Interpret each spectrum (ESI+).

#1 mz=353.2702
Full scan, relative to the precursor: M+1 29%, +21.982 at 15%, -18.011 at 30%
93.0708 <65> C7H9+
95.0852 <69> C7H11+
105.0697 <67> C8H9+
107.0856 <45> C8H11+
109.1007 <59> C8H13+
119.0865 <46> C9H11+
121.1019 <100> C9H13+
131.0883 <61>
135.0822 <43>
135.1163 <43> C10H15+
149.1329 <52> C11H17+
159.1173 <66> C12H15+
173.1330 <47> C13H17+
207.9651 <45>
Call: Level 3: C21H36O4 | [M+H]+ | MG 18:3 or isomer. Belongs to monoacylglycerol. Retention time: 5.5 min.

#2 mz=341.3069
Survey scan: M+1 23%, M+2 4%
81.0698 <100> C6H9+
91.0542 <61> C7H7+
95.0856 <63> C7H11+
97.1012 <57> C7H13+
105.0701 <51> C8H9+
109.1014 <80> C8H13+
119.0862 <41> C9H11+
121.1007 <43> C9H13+
123.1173 <75> C9H15+
133.1015 <86> C10H13+
141.1279 <52> C9H17O+
147.1171 <45> C11H15+
245.2275 <58> C18H29+ (loss of C3H12O3)
293.2130 <100>
Call: C21H41O3+; most likely C21H40O3 as [M+H]+. No structure assigned. Likely class: Fatty Acyls. Confidence 0.96. Retention time: 5.5 min.

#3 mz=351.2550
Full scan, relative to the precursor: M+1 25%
91.0540 <75> C7H7+
93.0701 <80> C7H9+
95.0487 <57> C6H7O+
95.0856 <44> C7H11+
105.0700 <100> C8H9+
107.0857 <47> C8H11+
109.1014 <61> C8H13+
121.1026 <44> C9H13+
133.1023 <62> C10H13+
147.1181 <69> C11H15+
151.1119 <39> C10H15O+
159.1171 <44> C12H15+
161.1352 <46>
175.1475 <39>
Call: The ion is C21H35O4+. Confidence 0.98. Retention time: 5.5 min.
